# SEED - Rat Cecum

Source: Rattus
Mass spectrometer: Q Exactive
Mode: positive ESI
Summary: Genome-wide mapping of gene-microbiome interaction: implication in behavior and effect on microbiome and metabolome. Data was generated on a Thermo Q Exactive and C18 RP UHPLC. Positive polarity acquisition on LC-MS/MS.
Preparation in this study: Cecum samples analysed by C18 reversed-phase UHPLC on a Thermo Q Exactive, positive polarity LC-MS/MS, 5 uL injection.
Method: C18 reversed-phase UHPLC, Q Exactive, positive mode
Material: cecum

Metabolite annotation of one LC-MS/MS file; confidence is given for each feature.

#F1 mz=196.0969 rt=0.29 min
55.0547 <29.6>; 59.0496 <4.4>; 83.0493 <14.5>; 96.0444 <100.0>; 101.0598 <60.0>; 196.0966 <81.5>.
Ion formula C10H14NO3+; adduct and structure open. (p = 0.99).
Ranked candidates for C10H13NO3 [M+H]+: 0.14 5-(4-oxo-1-pyridinyl)pentanoic acid, O=C(O)CCCCn1ccc(=O)cc1; 0.03 O=C([O-])CCCC[n+]1cccc(O)c1 (in silico); 0.83 other
Peak formulas, by exact mass: m/z 55.0547 C4H7+ (loss of C6H7NO3); m/z 59.0496 C3H7O+ (loss of C7H7NO2); m/z 83.0493 C5H7O+ (loss of C5H7NO2); m/z 96.0444 C5H6NO+ (loss of C5H8O2); m/z 101.0598 C5H9O2+ (loss of C5H5NO); m/z 196.0966 C10H14NO3+ (precursor)

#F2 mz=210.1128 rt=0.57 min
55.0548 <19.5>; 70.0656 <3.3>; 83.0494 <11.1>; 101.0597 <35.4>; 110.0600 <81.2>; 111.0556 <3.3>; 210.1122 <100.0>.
Ion formula C11H16NO3+; adduct and structure open. (p = 0.99).
Ranked candidates for C11H15NO3 [M+H]+: 0.06 5-(4-methyl-2-oxo-1-pyridinyl)pentanoic acid, Cc1ccn(CCCCC(=O)O)c(=O)c1; 0.04 5-(3-methyl-2-oxo-1-pyridinyl)pentanoic acid, Cc1cccn(CCCCC(=O)O)c1=O; 0.90 other
Peak formulas, by exact mass: m/z 55.0548 C4H7+ (loss of C7H9NO3); m/z 70.0656 C4H8N+ (loss of C7H8O3); m/z 83.0494 C5H7O+ (loss of C6H9NO2); m/z 101.0597 C5H9O2+ (loss of C6H7NO); m/z 110.0600 C6H8NO+ (loss of C5H8O2); m/z 210.1122 C11H16NO3+ (precursor)

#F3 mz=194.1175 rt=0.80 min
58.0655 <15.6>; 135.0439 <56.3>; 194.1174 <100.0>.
Ion formula C11H16NO2+; adduct and structure open. (p = 1.00).
Ranked candidates for C11H16NO2 [M]+: 0.30 (4-carboxyphenyl)methyl-trimethylazanium, C[N+](C)(C)Cc1ccc(C(=O)O)cc1; 0.70 other
Peak formulas, by exact mass: m/z 58.0655 C3H8N+ (loss of C8H8O2); m/z 135.0439 C8H7O2+ (loss of C3H9N); m/z 194.1174 C11H16NO2+ (precursor)

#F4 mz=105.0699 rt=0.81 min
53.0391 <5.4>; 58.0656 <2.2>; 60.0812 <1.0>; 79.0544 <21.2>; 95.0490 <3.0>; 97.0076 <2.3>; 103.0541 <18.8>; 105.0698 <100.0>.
Ion formula C8H9+; adduct and structure open. (p = 1.00).
Peak formulas, by exact mass: m/z 53.0391 C4H5+ (loss of C4H4); m/z 79.0544 C6H7+ (loss of C2H2); m/z 105.0698 C8H9+ (precursor)

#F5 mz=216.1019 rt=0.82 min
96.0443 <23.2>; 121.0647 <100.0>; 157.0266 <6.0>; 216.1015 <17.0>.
Likely formula C13H13NO2 ([M+H]+, ion C13H14NO2+). (p = 0.81).
Peak formulas, by exact mass: m/z 96.0443 C5H6NO+ (loss of C8H8O); m/z 121.0647 C8H9O+ (loss of C5H5NO); m/z 216.1015 C13H14NO2+ (precursor)

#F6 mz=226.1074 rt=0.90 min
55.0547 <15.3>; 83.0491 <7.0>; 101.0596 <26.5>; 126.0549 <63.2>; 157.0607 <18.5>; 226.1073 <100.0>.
Ion formula probably C11H16NO4+. (p = 0.63).
Ranked candidates for C11H15NO4 [M+H]+: 0.35 5-(3-hydroxy-2-methyl-4-oxo-1-pyridinyl)pentanoic acid, Cc1c(O)c(=O)ccn1CCCCC(=O)O; 0.65 other
Peak formulas, by exact mass: m/z 55.0547 C4H7+ (loss of C7H9NO4); m/z 83.0491 C5H7O+ (loss of C6H9NO3); m/z 101.0596 C5H9O2+ (loss of C6H7NO2); m/z 126.0549 C6H8NO2+ (loss of C5H8O2); m/z 226.1073 C11H16NO4+ (precursor)

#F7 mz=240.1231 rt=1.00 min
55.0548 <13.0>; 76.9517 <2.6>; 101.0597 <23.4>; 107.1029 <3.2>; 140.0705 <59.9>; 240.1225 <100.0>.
Ion formula C12H18NO4+; adduct and structure open. (p = 0.99).
Ranked candidates for C12H17NO4 [M+H]+: 0.17 CCc1c(O)c(=O)ccn1CCCCC(=O)O (in silico); 0.83 other
Peak formulas, by exact mass: m/z 55.0548 C4H7+ (loss of C8H11NO4); m/z 101.0597 C5H9O2+ (loss of C7H9NO2); m/z 140.0705 C7H10NO2+ (loss of C5H8O2); m/z 240.1225 C12H18NO4+ (precursor)

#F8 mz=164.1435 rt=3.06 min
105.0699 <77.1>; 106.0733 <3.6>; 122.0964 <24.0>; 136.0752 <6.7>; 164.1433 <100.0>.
Likely formula C11H17N ([M+H]+, ion C11H18N+). (p = 0.98).
Ranked candidates for C11H17N [M+H]+: 0.21 N-(2-phenylethyl)propan-2-amine, CC(C)NCCc1ccccc1; 0.79 other
Peak formulas, by exact mass: m/z 105.0699 C8H9+ (loss of C3H9N); m/z 122.0964 C8H12N+ (loss of C3H6); m/z 164.1433 C11H18N+ (precursor)

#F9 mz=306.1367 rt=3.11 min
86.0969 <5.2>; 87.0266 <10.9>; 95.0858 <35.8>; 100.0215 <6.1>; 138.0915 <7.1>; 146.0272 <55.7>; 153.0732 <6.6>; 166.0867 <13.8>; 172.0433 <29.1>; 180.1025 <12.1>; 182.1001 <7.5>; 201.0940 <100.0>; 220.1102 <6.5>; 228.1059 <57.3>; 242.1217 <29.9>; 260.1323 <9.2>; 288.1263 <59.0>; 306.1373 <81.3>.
Likely formula C13H23NO5S ([M+H]+, ion C13H24NO5S+). Class: Carboxylic acids and derivatives. (p = 0.99).
Peak formulas, by exact mass: m/z 86.0969 C5H12N+; m/z 87.0266 C4H7S+; m/z 95.0858 C7H11+; m/z 100.0215 C4H6NS+; m/z 138.0915 C8H12NO+ (loss of C5H12O4S); m/z 146.0272 C5H8NO2S+ (loss of C8H16O3); m/z 153.0732 C9H13S+ (loss of C4H11NO5); m/z 166.0867 C9H12NO2+ (loss of C4H12O3S); m/z 172.0433 C7H10NO2S+ (loss of C6H14O3); m/z 180.1025 C10H14NO2+ (loss of C3H10O3S); m/z 182.1001 C10H16NS+ (loss of C3H8O5); m/z 201.0940 C10H17O2S+ (loss of C3H7NO3); m/z 228.1059 C11H18NO2S+ (loss of C2H6O3); m/z 242.1217 C12H20NO2S+ (loss of CH2O2 + H2O); m/z 260.1323 C12H22NO3S+ (loss of CH2O2); m/z 288.1263 C13H22NO4S+ (loss of H2O); m/z 306.1373 C13H24NO5S+ (precursor)

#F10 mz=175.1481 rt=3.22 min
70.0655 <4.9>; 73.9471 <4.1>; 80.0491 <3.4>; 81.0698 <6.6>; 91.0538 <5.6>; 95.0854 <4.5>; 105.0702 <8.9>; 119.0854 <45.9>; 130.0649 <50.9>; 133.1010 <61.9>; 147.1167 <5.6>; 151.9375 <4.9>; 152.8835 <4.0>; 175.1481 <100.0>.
Ion formula C13H19+; adduct and structure open. (p = 0.98).
Peak formulas, by exact mass: m/z 81.0698 C6H9+ (loss of C7H10); m/z 91.0538 C7H7+ (loss of C6H12); m/z 95.0854 C7H11+ (loss of C6H8); m/z 105.0702 C8H9+ (loss of C5H10); m/z 119.0854 C9H11+ (loss of C4H8); m/z 133.1010 C10H13+ (loss of C3H6); m/z 147.1167 C11H15+ (loss of C2H4); m/z 175.1481 C13H19+ (precursor)

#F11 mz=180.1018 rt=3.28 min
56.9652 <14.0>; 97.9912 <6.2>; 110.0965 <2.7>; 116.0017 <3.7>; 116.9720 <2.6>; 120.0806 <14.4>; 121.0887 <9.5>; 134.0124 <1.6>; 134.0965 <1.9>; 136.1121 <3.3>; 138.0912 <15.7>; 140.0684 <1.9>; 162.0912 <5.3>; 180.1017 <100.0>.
Ion formula C10H14NO2+; adduct and structure open. (p = 0.99).
Peak formulas, by exact mass: m/z 110.0965 C7H12N+ (loss of C3H2O2); m/z 120.0806 C8H10N+ (loss of C2H4O2); m/z 121.0887 C8H11N+•; m/z 134.0965 C9H12N+ (loss of CH2O2); m/z 136.1121 C9H14N+ (loss of CO2); m/z 138.0912 C8H12NO+ (loss of C2H2O); m/z 162.0912 C10H12NO+ (loss of H2O); m/z 180.1017 C10H14NO2+ (precursor)

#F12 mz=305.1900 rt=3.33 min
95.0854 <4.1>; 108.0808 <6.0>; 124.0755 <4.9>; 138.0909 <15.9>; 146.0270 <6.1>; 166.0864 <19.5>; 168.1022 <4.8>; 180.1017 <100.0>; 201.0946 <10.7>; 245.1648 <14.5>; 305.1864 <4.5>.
Not annotated.

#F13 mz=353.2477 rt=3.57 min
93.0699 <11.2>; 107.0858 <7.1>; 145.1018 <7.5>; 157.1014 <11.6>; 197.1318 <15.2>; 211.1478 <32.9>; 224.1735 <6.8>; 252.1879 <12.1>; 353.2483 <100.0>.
Ion formula C24H33O2+; adduct and structure open. Class: Steroids and steroid derivatives. (p = 0.99).
Peak formulas, by exact mass: m/z 93.0699 C7H9+; m/z 107.0858 C8H11+; m/z 145.1018 C11H13+; m/z 157.1014 C12H13+ (loss of C12H20O2); m/z 197.1318 C15H17+ (loss of C9H16O2); m/z 211.1478 C16H19+ (loss of C8H14O2); m/z 252.1879 C19H24+•; m/z 353.2483 C24H33O2+ (precursor)

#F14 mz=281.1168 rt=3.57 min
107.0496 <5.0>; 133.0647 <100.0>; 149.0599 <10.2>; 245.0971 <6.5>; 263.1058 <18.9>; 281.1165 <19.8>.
Ion formula C18H17O3+; adduct and structure open. Class: Furanoid lignans. (p = 0.98).
Ranked candidates for C18H18O4 [M+H-H2O]+: 0.30 Enterolactone, O=C1OCC(Cc2cccc(O)c2)C1Cc1cccc(O)c1; 0.70 other
Peak formulas, by exact mass: m/z 107.0496 C7H7O+ (loss of C11H10O2); m/z 133.0647 C9H9O+ (loss of C9H8O2); m/z 149.0599 C9H9O2+ (loss of C9H8O); m/z 245.0971 C18H13O+ (loss of 2 H2O); m/z 263.1058 C18H15O2+ (loss of H2O); m/z 281.1165 C18H17O3+ (precursor)

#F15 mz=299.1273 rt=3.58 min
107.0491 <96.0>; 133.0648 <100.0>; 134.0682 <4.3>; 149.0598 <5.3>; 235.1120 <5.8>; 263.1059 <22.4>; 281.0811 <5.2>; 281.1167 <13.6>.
C18H18O4, seen as [M+H]+. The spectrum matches Enterolactone, O=C1OCC(Cc2cccc(O)c2)C1Cc1cccc(O)c1 (MSI level 2). Compound class: Lignans, neolignans and related compounds / Furanoid lignans.
Peak formulas, by exact mass: m/z 107.0491 C7H7O+ (*Cc1cccc(O)c1); m/z 133.0648 C9H9O+ (loss of C9H10O3); m/z 149.0598 C9H9O2+ (loss of C9H10O2); m/z 235.1120 C17H15O+ (loss of CH2O2 + H2O); m/z 263.1059 C18H15O2+ (loss of 2 H2O); m/z 281.1167 C18H17O3+ (loss of H2O)

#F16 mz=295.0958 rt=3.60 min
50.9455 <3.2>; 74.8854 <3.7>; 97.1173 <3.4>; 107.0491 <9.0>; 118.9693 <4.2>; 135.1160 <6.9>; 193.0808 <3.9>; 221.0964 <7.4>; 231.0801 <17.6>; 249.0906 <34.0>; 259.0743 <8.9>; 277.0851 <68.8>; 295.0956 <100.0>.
Ion formula C18H15O4+; adduct and structure open. (p = 0.99).
Peak formulas, by exact mass: m/z 107.0491 C7H7O+ (loss of C11H8O3); m/z 221.0964 C16H13O+ (loss of C2H2O3); m/z 231.0801 C17H11O+ (loss of CH2O2 + H2O); m/z 249.0906 C17H13O2+ (loss of CH2O2); m/z 259.0743 C18H11O2+ (loss of 2 H2O); m/z 277.0851 C18H13O3+ (loss of H2O); m/z 295.0956 C18H15O4+ (precursor)

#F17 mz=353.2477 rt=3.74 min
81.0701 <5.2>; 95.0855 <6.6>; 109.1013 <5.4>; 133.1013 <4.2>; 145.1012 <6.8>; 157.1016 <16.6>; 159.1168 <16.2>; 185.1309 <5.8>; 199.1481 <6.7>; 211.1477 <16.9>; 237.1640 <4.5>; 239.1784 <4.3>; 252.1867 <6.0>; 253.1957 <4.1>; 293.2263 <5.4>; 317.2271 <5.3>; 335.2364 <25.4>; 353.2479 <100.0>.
Ion formula C24H33O2+; adduct and structure open. Class: Steroids and steroid derivatives. (p = 0.99).
Peak formulas, by exact mass: m/z 81.0701 C6H9+; m/z 95.0855 C7H11+; m/z 109.1013 C8H13+; m/z 133.1013 C10H13+; m/z 145.1012 C11H13+; m/z 157.1016 C12H13+ (loss of C12H20O2); m/z 159.1168 C12H15+ (loss of C12H18O2); m/z 199.1481 C15H19+ (loss of C9H14O2); m/z 211.1477 C16H19+ (loss of C8H14O2); m/z 237.1640 C18H21+ (loss of C6H12O2); m/z 239.1784 C18H23+ (loss of C6H10O2); m/z 252.1867 C19H24+•; m/z 253.1957 C19H25+ (loss of C5H8O2); m/z 293.2263 C22H29+ (loss of C2H4O2); m/z 317.2271 C24H29+ (loss of 2 H2O); m/z 335.2364 C24H31O+ (loss of H2O); m/z 353.2479 C24H33O2+ (precursor)

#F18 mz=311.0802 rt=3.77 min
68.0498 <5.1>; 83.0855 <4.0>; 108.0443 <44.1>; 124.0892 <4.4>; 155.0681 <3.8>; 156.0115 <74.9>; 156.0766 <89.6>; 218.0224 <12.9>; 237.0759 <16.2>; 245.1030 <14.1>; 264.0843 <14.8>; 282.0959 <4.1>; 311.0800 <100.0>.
Putatively Sulfadimethoxine (C12H14N4O4S, [M+H]+): COc1cc(NS(=O)(=O)c2ccc(N)cc2)nc(OC)n1. Compound class: Benzene and substituted derivatives.
Peak formulas, by exact mass: m/z 108.0443 C6H6NO+; m/z 156.0115 C6H6NO2S+ (*S(=O)(=O)c1ccc(N)cc1); m/z 156.0766 C6H10N3O2+ (*Nc1cc(OC)nc(OC)n1); m/z 218.0224 C6H8N3O4S+ (*S(=O)(=O)Nc1cc(OC)nc(OC)n1); m/z 245.1030 C12H13N4O2+ (loss of H2O2S); m/z 311.0800 C12H15N4O4S+ (precursor)

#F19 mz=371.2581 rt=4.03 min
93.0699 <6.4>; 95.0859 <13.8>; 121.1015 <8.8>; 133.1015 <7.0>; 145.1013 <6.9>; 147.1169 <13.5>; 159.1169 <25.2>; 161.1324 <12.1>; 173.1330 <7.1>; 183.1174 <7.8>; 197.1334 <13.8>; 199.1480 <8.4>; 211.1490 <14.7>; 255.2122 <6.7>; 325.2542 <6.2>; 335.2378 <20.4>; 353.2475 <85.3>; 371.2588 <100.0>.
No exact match. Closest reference: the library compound, CC(C=CC(=O)O)C1CCC2C3C(O)CC4CC(O)CCC4(C)C3CCC12C ([M+H-H2O]+ 373.2737), shifted by -2.0157 (-H2). That gives C24H35O3+. The scaffold is a hypothesis.
Peak formulas, by exact mass: m/z 93.0699 C7H9+; m/z 95.0859 C7H11+; m/z 121.1015 C9H13+; m/z 133.1015 C10H13+; m/z 145.1013 C11H13+; m/z 147.1169 C11H15+; m/z 159.1169 C12H15+; m/z 161.1324 C12H17+; m/z 173.1330 C13H17+ (loss of C11H18O3); m/z 183.1174 C14H15+ (loss of C10H20O3); m/z 199.1480 C15H19+ (loss of C9H16O3); m/z 211.1490 C16H19+ (loss of C8H16O3); m/z 335.2378 C24H31O+ (loss of 2 H2O); m/z 353.2475 C24H33O2+ (loss of H2O); m/z 371.2588 C24H35O3+ (precursor)

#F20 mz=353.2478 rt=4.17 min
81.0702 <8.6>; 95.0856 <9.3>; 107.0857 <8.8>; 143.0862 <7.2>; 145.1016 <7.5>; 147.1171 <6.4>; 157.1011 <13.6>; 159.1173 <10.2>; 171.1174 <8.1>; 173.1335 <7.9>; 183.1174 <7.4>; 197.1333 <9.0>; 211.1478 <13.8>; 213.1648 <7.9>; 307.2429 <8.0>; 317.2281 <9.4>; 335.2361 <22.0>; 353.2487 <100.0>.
Ion formula C24H33O2+; adduct and structure open. Class: Steroids and steroid derivatives. (p = 0.99).
Peak formulas, by exact mass: m/z 81.0702 C6H9+; m/z 95.0856 C7H11+; m/z 107.0857 C8H11+; m/z 143.0862 C11H11+; m/z 145.1016 C11H13+; m/z 147.1171 C11H15+; m/z 157.1011 C12H13+ (loss of C12H20O2); m/z 159.1173 C12H15+ (loss of C12H18O2); m/z 171.1174 C13H15+ (loss of C11H18O2); m/z 183.1174 C14H15+ (loss of C10H18O2); m/z 197.1333 C15H17+ (loss of C9H16O2); m/z 211.1478 C16H19+ (loss of C8H14O2); m/z 307.2429 C23H31+ (loss of CH2O2); m/z 335.2361 C24H31O+ (loss of H2O); m/z 353.2487 C24H33O2+ (precursor)

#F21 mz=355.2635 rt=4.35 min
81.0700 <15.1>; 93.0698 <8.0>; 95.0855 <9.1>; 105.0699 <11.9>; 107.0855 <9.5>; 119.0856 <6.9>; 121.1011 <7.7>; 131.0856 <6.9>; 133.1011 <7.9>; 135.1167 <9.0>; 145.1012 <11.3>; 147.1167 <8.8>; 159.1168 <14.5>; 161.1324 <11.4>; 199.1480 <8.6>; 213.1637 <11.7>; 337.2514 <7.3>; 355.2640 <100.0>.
Ion formula C24H35O2+; adduct and structure open. Class: Steroids and steroid derivatives. (p = 1.00).
Peak formulas, by exact mass: m/z 81.0700 C6H9+; m/z 93.0698 C7H9+; m/z 95.0855 C7H11+; m/z 105.0699 C8H9+; m/z 107.0855 C8H11+; m/z 119.0856 C9H11+; m/z 121.1011 C9H13+; m/z 131.0856 C10H11+; m/z 133.1011 C10H13+; m/z 135.1167 C10H15+; m/z 145.1012 C11H13+; m/z 147.1167 C11H15+; m/z 159.1168 C12H15+ (loss of C12H20O2); m/z 161.1324 C12H17+ (loss of C12H18O2); m/z 199.1480 C15H19+ (loss of C9H16O2); m/z 213.1637 C16H21+ (loss of C8H14O2); m/z 337.2514 C24H33O+ (loss of H2O); m/z 355.2640 C24H35O2+ (precursor)

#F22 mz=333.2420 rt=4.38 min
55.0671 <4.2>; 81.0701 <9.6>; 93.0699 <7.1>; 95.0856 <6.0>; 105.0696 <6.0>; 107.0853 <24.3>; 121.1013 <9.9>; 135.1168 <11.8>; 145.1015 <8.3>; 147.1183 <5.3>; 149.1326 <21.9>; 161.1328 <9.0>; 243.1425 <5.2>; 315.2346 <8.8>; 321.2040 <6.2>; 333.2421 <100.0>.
Ion formula C21H33O3+; adduct and structure open. Class: Steroids and steroid derivatives. (p = 1.00).
Peak formulas, by exact mass: m/z 81.0701 C6H9+; m/z 93.0699 C7H9+; m/z 95.0856 C7H11+; m/z 105.0696 C8H9+; m/z 107.0853 C8H11+; m/z 121.1013 C9H13+; m/z 135.1168 C10H15+ (loss of C11H18O3); m/z 145.1015 C11H13+ (loss of C10H20O3); m/z 149.1326 C11H17+ (loss of C10H16O3); m/z 161.1328 C12H17+ (loss of C9H16O3); m/z 333.2421 C21H33O3+ (precursor)

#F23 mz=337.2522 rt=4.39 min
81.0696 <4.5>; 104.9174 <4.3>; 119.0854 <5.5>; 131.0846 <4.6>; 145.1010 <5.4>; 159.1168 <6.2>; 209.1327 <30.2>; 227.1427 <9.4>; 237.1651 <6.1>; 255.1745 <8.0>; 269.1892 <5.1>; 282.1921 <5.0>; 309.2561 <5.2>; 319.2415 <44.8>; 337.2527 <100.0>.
Ion formula C24H33O+; adduct and structure open. (p = 0.96).
Peak formulas, by exact mass: m/z 81.0696 C6H9+; m/z 119.0854 C9H11+; m/z 131.0846 C10H11+; m/z 145.1010 C11H13+ (loss of C13H20O); m/z 159.1168 C12H15+ (loss of C12H18O); m/z 209.1327 C16H17+ (loss of C8H16O); m/z 227.1427 C16H19O+ (loss of C8H14); m/z 255.1745 C18H23O+ (loss of C6H10); m/z 269.1892 C19H25O+ (loss of C5H8); m/z 319.2415 C24H31+ (loss of H2O); m/z 337.2527 C24H33O+ (precursor)

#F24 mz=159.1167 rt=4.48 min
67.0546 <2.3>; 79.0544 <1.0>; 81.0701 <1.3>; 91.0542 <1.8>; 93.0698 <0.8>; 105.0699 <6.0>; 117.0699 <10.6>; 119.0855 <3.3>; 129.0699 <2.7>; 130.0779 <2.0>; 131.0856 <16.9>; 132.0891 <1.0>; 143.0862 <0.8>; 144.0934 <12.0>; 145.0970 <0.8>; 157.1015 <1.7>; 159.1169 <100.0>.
Ion formula C12H15+; adduct and structure open. (p = 1.00).
Peak formulas, by exact mass: m/z 67.0546 C5H7+ (loss of C7H8); m/z 79.0544 C6H7+ (loss of C6H8); m/z 81.0701 C6H9+ (loss of C6H6); m/z 91.0542 C7H7+ (loss of C5H8); m/z 93.0698 C7H9+ (loss of C5H6); m/z 105.0699 C8H9+ (loss of C4H6); m/z 117.0699 C9H9+ (loss of C3H6); m/z 119.0855 C9H11+ (loss of C3H4); m/z 129.0699 C10H9+ (loss of C2H6); m/z 130.0779 C10H10+•; m/z 131.0856 C10H11+ (loss of C2H4); m/z 143.0862 C11H11+ (loss of CH4); m/z 144.0934 C11H12+•; m/z 159.1169 C12H15+ (precursor)

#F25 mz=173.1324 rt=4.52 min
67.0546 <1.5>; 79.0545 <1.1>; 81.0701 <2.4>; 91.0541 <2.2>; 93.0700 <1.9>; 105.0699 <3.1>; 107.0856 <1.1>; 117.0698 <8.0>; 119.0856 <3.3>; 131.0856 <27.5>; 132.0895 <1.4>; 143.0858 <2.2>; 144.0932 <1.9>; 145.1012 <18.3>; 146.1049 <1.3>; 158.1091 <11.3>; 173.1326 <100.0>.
Ion formula C13H17+; adduct and structure open. (p = 1.00).
Peak formulas, by exact mass: m/z 67.0546 C5H7+ (loss of C8H10); m/z 79.0545 C6H7+ (loss of C7H10); m/z 81.0701 C6H9+ (loss of C7H8); m/z 91.0541 C7H7+ (loss of C6H10); m/z 93.0700 C7H9+ (loss of C6H8); m/z 105.0699 C8H9+ (loss of C5H8); m/z 107.0856 C8H11+ (loss of C5H6); m/z 117.0698 C9H9+ (loss of C4H8); m/z 119.0856 C9H11+ (loss of C4H6); m/z 131.0856 C10H11+ (loss of C3H6); m/z 143.0858 C11H11+ (loss of C2H6); m/z 145.1012 C11H13+ (loss of C2H4); m/z 158.1091 C12H14+•; m/z 173.1326 C13H17+ (precursor)

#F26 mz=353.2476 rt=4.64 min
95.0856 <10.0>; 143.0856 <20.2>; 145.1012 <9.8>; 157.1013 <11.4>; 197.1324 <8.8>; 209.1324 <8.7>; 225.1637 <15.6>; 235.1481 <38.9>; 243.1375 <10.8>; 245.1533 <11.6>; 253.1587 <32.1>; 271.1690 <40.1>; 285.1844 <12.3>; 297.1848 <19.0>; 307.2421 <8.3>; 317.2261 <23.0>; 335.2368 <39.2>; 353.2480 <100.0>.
Ion formula C24H33O2+; adduct and structure open. Class: Steroids and steroid derivatives. (p = 0.99).
Peak formulas, by exact mass: m/z 95.0856 C7H11+; m/z 143.0856 C11H11+; m/z 145.1012 C11H13+; m/z 157.1013 C12H13+ (loss of C12H20O2); m/z 197.1324 C15H17+ (loss of C9H16O2); m/z 209.1324 C16H17+ (loss of C8H16O2); m/z 225.1637 C17H21+ (loss of C7H12O2); m/z 235.1481 C18H19+ (loss of C6H14O2); m/z 243.1375 C16H19O2+ (loss of C8H14); m/z 245.1533 C16H21O2+ (loss of C8H12); m/z 253.1587 C18H21O+ (loss of C6H12O); m/z 271.1690 C18H23O2+ (loss of C6H10); m/z 285.1844 C19H25O2+ (loss of C5H8); m/z 297.1848 C20H25O2+ (loss of C4H8); m/z 307.2421 C23H31+ (loss of CH2O2); m/z 317.2261 C24H29+ (loss of 2 H2O); m/z 335.2368 C24H31O+ (loss of H2O); m/z 353.2480 C24H33O2+ (precursor)

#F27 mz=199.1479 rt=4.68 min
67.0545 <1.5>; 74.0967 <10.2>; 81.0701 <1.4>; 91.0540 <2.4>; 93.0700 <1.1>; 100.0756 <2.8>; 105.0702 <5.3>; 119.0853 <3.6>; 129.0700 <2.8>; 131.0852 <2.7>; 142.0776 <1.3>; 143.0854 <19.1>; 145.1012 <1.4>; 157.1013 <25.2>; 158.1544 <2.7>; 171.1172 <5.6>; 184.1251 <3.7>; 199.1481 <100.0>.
Ion formula C15H19+; adduct and structure open. (p = 1.00).
Peak formulas, by exact mass: m/z 67.0545 C5H7+ (loss of C10H12); m/z 81.0701 C6H9+ (loss of C9H10); m/z 91.0540 C7H7+ (loss of C8H12); m/z 93.0700 C7H9+ (loss of C8H10); m/z 105.0702 C8H9+ (loss of C7H10); m/z 119.0853 C9H11+ (loss of C6H8); m/z 129.0700 C10H9+ (loss of C5H10); m/z 131.0852 C10H11+ (loss of C5H8); m/z 143.0854 C11H11+ (loss of C4H8); m/z 145.1012 C11H13+ (loss of C4H6); m/z 157.1013 C12H13+ (loss of C3H6); m/z 171.1172 C13H15+ (loss of C2H4); m/z 184.1251 C14H16+•; m/z 199.1481 C15H19+ (precursor)

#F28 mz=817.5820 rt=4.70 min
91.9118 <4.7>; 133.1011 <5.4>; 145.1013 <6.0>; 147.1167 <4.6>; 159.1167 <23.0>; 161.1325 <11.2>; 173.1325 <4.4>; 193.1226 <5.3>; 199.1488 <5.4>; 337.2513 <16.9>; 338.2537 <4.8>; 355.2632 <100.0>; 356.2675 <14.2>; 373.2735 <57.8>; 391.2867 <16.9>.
Ion formula C48H81O10+; adduct and structure open. Class: Steroids and steroid derivatives. (p = 1.00).
Ranked candidates for C24H40O5 [2M+H]+: 0.30 Muricholic acid, CC(CCC(=O)O)C1CCC2C3C(O)C(O)C4CC(O)CCC4(C)C3CCC12C; 0.70 other
Peak formulas, by exact mass: m/z 133.1011 C10H13+; m/z 145.1013 C11H13+; m/z 147.1167 C11H15+; m/z 159.1167 C12H15+; m/z 161.1325 C12H17+; m/z 173.1325 C13H17+; m/z 193.1226 C12H17O2+; m/z 199.1488 C15H19+; m/z 337.2513 C24H33O+; m/z 355.2632 C24H35O2+; m/z 373.2735 C24H37O3+

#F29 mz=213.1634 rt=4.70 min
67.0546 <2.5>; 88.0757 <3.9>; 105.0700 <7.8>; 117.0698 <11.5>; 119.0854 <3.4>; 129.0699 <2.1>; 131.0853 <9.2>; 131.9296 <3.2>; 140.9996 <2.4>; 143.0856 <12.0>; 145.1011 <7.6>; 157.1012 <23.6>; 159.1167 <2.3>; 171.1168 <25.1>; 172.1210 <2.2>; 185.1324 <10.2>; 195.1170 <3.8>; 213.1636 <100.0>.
Ion formula C16H21+; adduct and structure open. (p = 1.00).
Peak formulas, by exact mass: m/z 67.0546 C5H7+ (loss of C11H14); m/z 105.0700 C8H9+ (loss of C8H12); m/z 117.0698 C9H9+ (loss of C7H12); m/z 119.0854 C9H11+ (loss of C7H10); m/z 129.0699 C10H9+ (loss of C6H12); m/z 131.0853 C10H11+ (loss of C6H10); m/z 143.0856 C11H11+ (loss of C5H10); m/z 145.1011 C11H13+ (loss of C5H8); m/z 157.1012 C12H13+ (loss of C4H8); m/z 159.1167 C12H15+ (loss of C4H6); m/z 171.1168 C13H15+ (loss of C3H6); m/z 185.1324 C14H17+ (loss of C2H4); m/z 213.1636 C16H21+ (precursor)
